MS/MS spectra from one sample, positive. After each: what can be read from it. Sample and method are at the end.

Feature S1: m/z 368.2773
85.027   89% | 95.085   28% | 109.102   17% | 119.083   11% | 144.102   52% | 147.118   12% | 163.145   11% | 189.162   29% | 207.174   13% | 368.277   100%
Fragments are those of a acylcarnitine. Mass fits CAR 14:2, C21H37NO4, as [M+H]+. RT 330 s.
Peak formulas, by exact mass: m/z 85.027 C4H5O2+; m/z 95.085 C7H11+; m/z 144.102 C7H14NO2+; m/z 189.162 C14H21+; m/z 207.174 C14H23O+; m/z 368.277 precursor

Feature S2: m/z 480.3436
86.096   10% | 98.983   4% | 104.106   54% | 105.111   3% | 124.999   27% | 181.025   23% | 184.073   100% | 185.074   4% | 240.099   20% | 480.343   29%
Composition C24H51NO6P+; not identified further. RT 406 s.
Peak formulas, by exact mass: m/z 86.096 C5H12N+; m/z 104.106 C5H14NO+; m/z 124.999 C2H6O4P+; m/z 181.025 C5H10O5P+; m/z 184.073 C5H15NO4P+; m/z 240.099 C8H19NO5P+; m/z 480.343 precursor

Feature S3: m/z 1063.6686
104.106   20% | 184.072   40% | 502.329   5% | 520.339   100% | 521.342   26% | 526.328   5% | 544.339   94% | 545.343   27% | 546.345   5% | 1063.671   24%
Not annotated. RT 380 s.

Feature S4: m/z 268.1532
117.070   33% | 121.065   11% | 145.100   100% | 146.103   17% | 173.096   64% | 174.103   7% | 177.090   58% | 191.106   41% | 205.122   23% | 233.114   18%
C14H22NO4+; most likely C14H18O4 as [M+NH4]+. No structure assigned. RT 285 s.
Peak formulas, by exact mass: m/z 117.070 C9H9+; m/z 145.100 C11H13+; m/z 173.096 C12H13O+ (loss of C2H9NO3); m/z 177.090 C11H13O2+ (loss of C3H9NO2); m/z 191.106 C12H15O2+ (loss of C2H7NO2); m/z 205.122 C13H17O2+ (loss of CH5NO2)
Chance of each structure for C14H18O4 [M+NH4]+: COC(=O)C(C)c1ccc(CC(C)C(=O)O)cc1 (in silico) 0.20; other 0.80

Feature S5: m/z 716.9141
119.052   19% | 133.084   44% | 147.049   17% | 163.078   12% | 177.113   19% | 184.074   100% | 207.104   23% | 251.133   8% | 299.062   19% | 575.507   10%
Unknown. RT 461 s.

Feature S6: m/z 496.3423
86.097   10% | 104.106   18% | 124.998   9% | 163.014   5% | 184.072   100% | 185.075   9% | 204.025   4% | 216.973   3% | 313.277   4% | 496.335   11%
Composition C24H51NO7P+; not identified further. RT 430 s.
Peak formulas, by exact mass: m/z 104.106 C5H14NO+; m/z 163.014 C5H8O4P+; m/z 184.072 C5H15NO4P+; m/z 496.335 precursor

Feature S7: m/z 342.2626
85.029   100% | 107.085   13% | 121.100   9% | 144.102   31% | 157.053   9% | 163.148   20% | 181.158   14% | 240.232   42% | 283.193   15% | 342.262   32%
Composition C19H36NO4+; not identified further. RT 312 s.
Peak formulas, by exact mass: m/z 85.029 C4H5O2+; m/z 107.085 C8H11+; m/z 144.102 C7H14NO2+; m/z 163.148 C12H19+; m/z 181.158 C12H21O+; m/z 240.232 C15H30NO+; m/z 342.262 precursor

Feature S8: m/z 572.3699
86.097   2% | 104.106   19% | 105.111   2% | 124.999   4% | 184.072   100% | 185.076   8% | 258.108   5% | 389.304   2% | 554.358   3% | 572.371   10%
LPC 22:4, C30H54NO7P, [M+H]+; lysophosphatidylcholine by its class-specific fragments. The chain is known only by its carbons and double bonds. RT 408 s.
Peak formulas, by exact mass: m/z 104.106 C5H14NO+; m/z 124.999 C2H6O4P+; m/z 184.072 C5H15NO4P+; m/z 258.108 C8H21NO6P+; m/z 572.371 precursor

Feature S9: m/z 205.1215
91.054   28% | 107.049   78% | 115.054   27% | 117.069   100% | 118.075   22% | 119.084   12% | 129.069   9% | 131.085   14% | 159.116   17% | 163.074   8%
Composition C13H17O2+; not identified further. Class: Phenylpropanoic acids. RT 236 s.
Peak formulas, by exact mass: m/z 91.054 C7H7+; m/z 107.049 C7H7O+ (loss of C6H10O); m/z 115.054 C9H7+ (loss of C4H10O2); m/z 117.069 C9H9+ (loss of C4H8O2); m/z 119.084 C9H11+ (loss of C4H6O2); m/z 129.069 C10H9+ (loss of C3H8O2); m/z 131.085 C10H11+ (loss of C3H6O2); m/z 159.116 C12H15+ (loss of CH2O2); m/z 163.074 C10H11O2+ (loss of C3H6)

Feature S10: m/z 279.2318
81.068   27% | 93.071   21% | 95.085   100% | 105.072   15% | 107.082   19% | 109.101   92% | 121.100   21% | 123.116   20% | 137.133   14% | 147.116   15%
Composition C18H31O2+; not identified further. RT 452 s.
Peak formulas, by exact mass: m/z 95.085 C7H11+; m/z 109.101 C8H13+; m/z 121.100 C9H13+; m/z 123.116 C9H15+; m/z 137.133 C10H17+; m/z 147.116 C11H15+

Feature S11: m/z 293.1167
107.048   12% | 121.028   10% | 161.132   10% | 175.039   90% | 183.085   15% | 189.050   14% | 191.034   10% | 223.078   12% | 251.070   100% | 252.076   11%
Composition C19H17O3+; not identified further. Another ion of the same compound would help confirm this. RT 289 s.
Peak formulas, by exact mass: m/z 121.028 C7H5O2+; m/z 175.039 C10H7O3+; m/z 251.070 C16H11O3+ (loss of C3H6); m/z 252.076 C16H12O3+•

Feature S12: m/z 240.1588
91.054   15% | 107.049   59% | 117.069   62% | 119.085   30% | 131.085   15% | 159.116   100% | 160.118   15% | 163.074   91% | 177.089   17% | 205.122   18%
Tentative: 2-Hydroxyibuprofen (C13H18O3, [M+NH4]+), CC(C(=O)O)c1ccc(CC(C)(C)O)cc1, or a close isomer. RT 235 s.
Peak formulas, by exact mass: m/z 91.054 C7H7+; m/z 107.049 C7H7O+; m/z 117.069 C9H9+; m/z 119.085 C9H11+; m/z 131.085 C10H11+; m/z 159.116 C12H15+ (loss of CH7NO3); m/z 163.074 C10H11O2+ (loss of C3H11NO); m/z 205.122 C13H17O2+ (loss of H2O + NH3)

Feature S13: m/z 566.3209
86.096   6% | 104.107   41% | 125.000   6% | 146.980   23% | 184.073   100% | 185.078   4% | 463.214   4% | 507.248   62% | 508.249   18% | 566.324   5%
Composition C28H50NNaO7P+; not identified further. RT 382 s.
Peak formulas, by exact mass: m/z 86.096 C5H12N+; m/z 104.107 C5H14NO+; m/z 507.248 C25H41NaO7P+ (loss of C3H9N); m/z 566.324 precursor

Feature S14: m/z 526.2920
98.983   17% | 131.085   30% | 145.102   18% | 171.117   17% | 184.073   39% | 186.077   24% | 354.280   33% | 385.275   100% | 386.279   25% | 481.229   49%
Composition C27H45NO7P+; not identified further. RT 375 s.
Peak formulas, by exact mass: m/z 98.983 H4O4P+; m/z 131.085 C10H11+; m/z 171.117 C13H15+; m/z 184.073 C5H15NO4P+

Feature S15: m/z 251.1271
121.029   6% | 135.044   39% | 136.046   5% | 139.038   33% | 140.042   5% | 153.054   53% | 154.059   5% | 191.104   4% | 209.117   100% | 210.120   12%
Composition C14H19O4+; not identified further. Another ion of the same compound would help confirm this. RT 324 s.
Peak formulas, by exact mass: m/z 135.044 C8H7O2+; m/z 139.038 C7H7O3+; m/z 153.054 C8H9O3+ (loss of C6H10O); m/z 209.117 C12H17O3+ (loss of C2H2O)

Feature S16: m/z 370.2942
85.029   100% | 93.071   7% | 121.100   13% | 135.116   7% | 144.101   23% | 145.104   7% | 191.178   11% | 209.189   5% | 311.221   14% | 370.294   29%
[M+H]+ of CAR 14:1, C21H39NO4 (rule-based lipid annotation). RT 350 s.
Peak formulas, by exact mass: m/z 85.029 C4H5O2+; m/z 121.100 C9H13+; m/z 135.116 C10H15+; m/z 144.101 C7H14NO2+; m/z 191.178 C14H23+; m/z 209.189 C14H25O+; m/z 311.221 C18H31O4+ (loss of C3H9N); m/z 370.294 precursor

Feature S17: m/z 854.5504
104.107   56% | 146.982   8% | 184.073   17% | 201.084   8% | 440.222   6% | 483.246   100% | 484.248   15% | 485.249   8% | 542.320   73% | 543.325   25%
Unknown. RT 383 s.

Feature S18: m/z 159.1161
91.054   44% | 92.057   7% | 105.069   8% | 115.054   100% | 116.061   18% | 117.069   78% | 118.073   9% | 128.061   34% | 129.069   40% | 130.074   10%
Composition C12H15+; not identified further. May be an in-source fragment. Possibly an in-source product of S12. RT 235 s.
Peak formulas, by exact mass: m/z 91.054 C7H7+ (loss of C5H8); m/z 105.069 C8H9+ (loss of C4H6); m/z 115.054 C9H7+ (loss of C3H8); m/z 117.069 C9H9+ (loss of C3H6); m/z 129.069 C10H9+ (loss of C2H6)

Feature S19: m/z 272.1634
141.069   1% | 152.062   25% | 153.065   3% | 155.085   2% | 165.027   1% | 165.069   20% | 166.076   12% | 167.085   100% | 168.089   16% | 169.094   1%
Diphenhydramine-N-oxide, C17H21NO2, [M+H]+, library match (level 2). SMILES C[N+](C)([O-])CCOC(c1ccccc1)c1ccccc1. RT 254 s.
Peak formulas, by exact mass: m/z 141.069 C11H9+; m/z 152.062 C12H8+•; m/z 155.085 C12H11+; m/z 166.076 C13H10+•; m/z 167.085 C13H11+ from *C(c1ccccc1)c1ccccc1

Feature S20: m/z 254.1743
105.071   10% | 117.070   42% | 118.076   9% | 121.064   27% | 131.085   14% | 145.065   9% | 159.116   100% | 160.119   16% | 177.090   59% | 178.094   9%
Level 3: related to the [M+NH4]+ ion of 2-Hydroxyibuprofen, CC(C(=O)O)c1ccc(CC(C)(C)O)cc1, with +CH2 (+14.0157 Da). Formula C14H20O3, [M+NH4]+. Likely change: one more CH2 (methylated form or homolog). The formula is firmer than the structure. RT 282 s.
Peak formulas, by exact mass: m/z 117.070 C9H9+; m/z 121.064 C8H9O+; m/z 131.085 C10H11+; m/z 159.116 C12H15+ (loss of C2H9NO3); m/z 177.090 C11H13O2+ (loss of C3H11NO)

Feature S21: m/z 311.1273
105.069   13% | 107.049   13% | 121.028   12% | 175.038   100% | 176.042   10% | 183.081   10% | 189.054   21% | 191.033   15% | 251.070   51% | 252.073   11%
Composition C19H19O4+; not identified further. Class: Coumarins and derivatives. RT 304 s.
Peak formulas, by exact mass: m/z 105.069 C8H9+; m/z 107.049 C7H7O+; m/z 121.028 C7H5O2+; m/z 175.038 C10H7O3+; m/z 183.081 C13H11O+; m/z 189.054 C11H9O3+; m/z 191.033 C10H7O4+; m/z 251.070 C16H11O3+ (loss of C3H8O)

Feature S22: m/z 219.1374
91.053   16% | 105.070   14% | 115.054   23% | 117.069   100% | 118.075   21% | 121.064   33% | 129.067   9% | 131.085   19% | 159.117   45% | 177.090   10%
Composition C14H19O2+; not identified further. RT 282 s.
Peak formulas, by exact mass: m/z 91.053 C7H7+; m/z 105.070 C8H9+; m/z 115.054 C9H7+; m/z 117.069 C9H9+; m/z 121.064 C8H9O+ (loss of C6H10O); m/z 131.085 C10H11+ (loss of C4H8O2); m/z 159.117 C12H15+ (loss of C2H4O2); m/z 177.090 C11H13O2+ (loss of C3H6)

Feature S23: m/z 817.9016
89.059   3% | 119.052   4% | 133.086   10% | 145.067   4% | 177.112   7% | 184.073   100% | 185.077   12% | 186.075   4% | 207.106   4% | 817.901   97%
No confident match or formula. RT 528 s.

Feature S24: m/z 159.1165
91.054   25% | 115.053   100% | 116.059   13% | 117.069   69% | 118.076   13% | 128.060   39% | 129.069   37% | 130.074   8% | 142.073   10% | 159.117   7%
Composition C12H15+; not identified further. RT 282 s.
Peak formulas, by exact mass: m/z 91.054 C7H7+ (loss of C5H8); m/z 115.053 C9H7+ (loss of C3H8); m/z 117.069 C9H9+ (loss of C3H6); m/z 129.069 C10H9+ (loss of C2H6); m/z 159.117 precursor

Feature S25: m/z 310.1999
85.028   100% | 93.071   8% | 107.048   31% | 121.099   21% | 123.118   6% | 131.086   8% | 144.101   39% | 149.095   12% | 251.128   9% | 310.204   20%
Lipid: CAR 10:3 (C17H27NO4, [M+H]+). RT 246 s.
Peak formulas, by exact mass: m/z 85.028 C4H5O2+; m/z 107.048 C7H7O+; m/z 144.101 C7H14NO2+; m/z 149.095 C10H13O+; m/z 251.128 C14H19O4+ (loss of C3H9N); m/z 310.204 precursor

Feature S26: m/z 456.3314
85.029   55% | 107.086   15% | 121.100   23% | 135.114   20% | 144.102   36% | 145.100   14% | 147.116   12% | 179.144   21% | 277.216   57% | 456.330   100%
[M+H]+ of CAR 18:2;O2, C25H45NO6 (rule-based lipid annotation). RT 325 s.
Peak formulas, by exact mass: m/z 107.086 C8H11+; m/z 144.102 C7H14NO2+; m/z 145.100 C11H13+; m/z 147.116 C11H15+; m/z 277.216 C18H29O2+; m/z 456.330 precursor

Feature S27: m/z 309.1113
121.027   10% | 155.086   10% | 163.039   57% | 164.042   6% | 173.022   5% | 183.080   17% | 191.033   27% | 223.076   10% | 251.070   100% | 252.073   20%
C19H17O4+; most likely C19H16O4 as [M+H]+. No structure assigned. RT 317 s.
Peak formulas, by exact mass: m/z 121.027 C7H5O2+; m/z 155.086 C12H11+; m/z 163.039 C9H7O3+; m/z 183.080 C13H11O+; m/z 191.033 C10H7O4+; m/z 223.076 C15H11O2+ (loss of C4H6O2); m/z 251.070 C16H11O3+ (loss of C3H6O)

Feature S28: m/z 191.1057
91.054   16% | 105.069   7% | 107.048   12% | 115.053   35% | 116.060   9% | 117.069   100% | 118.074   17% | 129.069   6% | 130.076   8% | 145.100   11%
Composition C12H15O2+; not identified further. RT 243 s.
Peak formulas, by exact mass: m/z 91.054 C7H7+; m/z 105.069 C8H9+ (loss of C4H6O2); m/z 107.048 C7H7O+ (loss of C5H8O); m/z 115.053 C9H7+ (loss of C3H8O2); m/z 117.069 C9H9+ (loss of C3H6O2); m/z 129.069 C10H9+ (loss of C2H6O2); m/z 145.100 C11H13+ (loss of CH2O2)

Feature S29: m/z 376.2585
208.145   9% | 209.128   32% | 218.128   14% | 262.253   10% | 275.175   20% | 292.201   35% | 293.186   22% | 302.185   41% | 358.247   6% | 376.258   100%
Composition C21H34N3O3+; not identified further. RT 329 s.
Peak formulas, by exact mass: m/z 208.145 C11H18N3O+; m/z 209.128 C11H17N2O2+; m/z 218.128 C12H16N3O+; m/z 262.253 C18H32N+; m/z 275.175 C16H23N2O2+; m/z 292.201 C16H26N3O2+ (loss of C5H8O); m/z 293.186 C16H25N2O3+ (loss of C5H9N); m/z 302.185 C17H24N3O2+ (loss of C4H10O); m/z 358.247 C21H32N3O2+ (loss of H2O); m/z 376.258 precursor

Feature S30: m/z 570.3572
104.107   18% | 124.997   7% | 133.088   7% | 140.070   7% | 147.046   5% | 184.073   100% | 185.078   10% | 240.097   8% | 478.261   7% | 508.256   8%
Lipid: LPC 22:5 (C30H52NO7P, [M+H]+). RT 386 s.
Peak formulas, by exact mass: m/z 104.107 C5H14NO+; m/z 140.070 C7H10NO2+; m/z 184.073 C5H15NO4P+; m/z 240.097 C8H19NO5P+

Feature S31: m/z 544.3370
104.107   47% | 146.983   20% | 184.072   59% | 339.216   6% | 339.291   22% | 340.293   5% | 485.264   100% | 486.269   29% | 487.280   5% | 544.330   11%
C26H52NNaO7P+; most likely C26H52NO7P as [M+Na]+. No structure assigned. RT 410 s.
Peak formulas, by exact mass: m/z 104.107 C5H14NO+; m/z 146.983 C4H4O4P+; m/z 339.291 C24H37N+•; m/z 485.264 C23H43NaO7P+ (loss of C3H9N); m/z 544.330 precursor

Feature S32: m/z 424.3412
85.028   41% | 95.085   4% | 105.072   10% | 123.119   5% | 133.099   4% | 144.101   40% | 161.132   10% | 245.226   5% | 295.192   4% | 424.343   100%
Composition C25H46NO4+; not identified further. RT 391 s.
Peak formulas, by exact mass: m/z 85.028 C4H5O2+; m/z 95.085 C7H11+; m/z 144.101 C7H14NO2+; m/z 161.132 C12H17+; m/z 245.226 C18H29+; m/z 424.343 precursor

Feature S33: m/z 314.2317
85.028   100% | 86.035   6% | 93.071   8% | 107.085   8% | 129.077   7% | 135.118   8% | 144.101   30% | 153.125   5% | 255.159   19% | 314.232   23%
Fragments are those of a acylcarnitine. Mass fits CAR 10:1, C17H31NO4, as [M+H]+. RT 275 s.
Peak formulas, by exact mass: m/z 85.028 C4H5O2+; m/z 107.085 C8H11+; m/z 144.101 C7H14NO2+; m/z 255.159 C14H23O4+ (loss of C3H9N); m/z 314.232 precursor

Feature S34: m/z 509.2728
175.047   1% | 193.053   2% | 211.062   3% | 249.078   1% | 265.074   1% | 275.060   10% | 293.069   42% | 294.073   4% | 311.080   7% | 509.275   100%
Unassigned. RT 240 s.

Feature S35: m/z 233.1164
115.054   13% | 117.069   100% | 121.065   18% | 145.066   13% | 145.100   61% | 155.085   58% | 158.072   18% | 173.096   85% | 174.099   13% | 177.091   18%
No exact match. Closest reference: Ibuprofen carboxy acid, CC(Cc1ccc(C(C)C(=O)O)cc1)C(=O)O ([M+H-H2O]+ 219.1016), shifted by +14.0157 (+CH2). That gives C14H17O3+. Reads as one more CH2 (methylated form or homolog). The scaffold is a hypothesis. RT 286 s.
Peak formulas, by exact mass: m/z 115.054 C9H7+; m/z 117.069 C9H9+; m/z 121.065 C8H9O+; m/z 145.100 C11H13+ (loss of C3H4O3); m/z 155.085 C12H11+ (loss of C2H6O3); m/z 158.072 C11H10O+•; m/z 173.096 C12H13O+ (loss of C2H4O2); m/z 177.091 C11H13O2+ (loss of C3H4O)

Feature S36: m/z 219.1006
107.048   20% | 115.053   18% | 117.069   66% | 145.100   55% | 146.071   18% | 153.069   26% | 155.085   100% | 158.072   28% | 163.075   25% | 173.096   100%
C13H15O3+; most likely C13H14O3 as [M+H]+. No structure assigned. RT 241 s.
Peak formulas, by exact mass: m/z 107.048 C7H7O+; m/z 115.053 C9H7+; m/z 117.069 C9H9+; m/z 145.100 C11H13+ (loss of C2H2O3); m/z 153.069 C12H9+ (loss of CH6O3); m/z 155.085 C12H11+ (loss of CH2O2 + H2O); m/z 158.072 C11H10O+•; m/z 163.075 C10H11O2+ (loss of C3H4O); m/z 173.096 C12H13O+ (loss of CH2O2)
Chance of each structure for C13H14O3 [M+H]+: 2-(2-methyl-3-oxo-1,2-dihydroinden-5-yl)propanoic acid, CC1Cc2ccc(C(C)C(=O)O)cc2C1=O 0.13; other 0.87

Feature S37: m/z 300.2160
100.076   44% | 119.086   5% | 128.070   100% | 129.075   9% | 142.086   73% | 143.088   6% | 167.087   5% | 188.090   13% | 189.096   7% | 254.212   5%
C16H30NO4+; most likely C16H29NO4 as [M+H]+. No structure assigned. RT 270 s.
Peak formulas, by exact mass: m/z 100.076 C5H10NO+; m/z 128.070 C6H10NO2+; m/z 142.086 C7H12NO2+; m/z 188.090 C8H14NO4+; m/z 254.212 C15H28NO2+ (loss of CH2O2)
Chance of each structure for C16H29NO4 [M+H]+: 4-(2-ethylhexoxy)-4-oxo-2-pyrrolidin-1-ylbutanoic acid, CCCCC(CC)COC(=O)CC(C(=O)O)N1CCCC1 0.22; CCCCC(CC)COC(=O)CCN1CCCC1C(=O)O (in silico) 0.08; other 0.70

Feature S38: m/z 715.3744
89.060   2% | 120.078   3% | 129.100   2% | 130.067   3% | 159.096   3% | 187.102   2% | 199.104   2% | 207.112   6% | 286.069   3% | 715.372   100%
Unknown. RT 306 s.

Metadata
Organism or sample type: Homo sapiens
Mass spectrometer: maXis
Study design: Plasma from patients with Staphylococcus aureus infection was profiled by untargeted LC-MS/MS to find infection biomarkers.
Material: plasma
Project: S aureus infection biomarkers
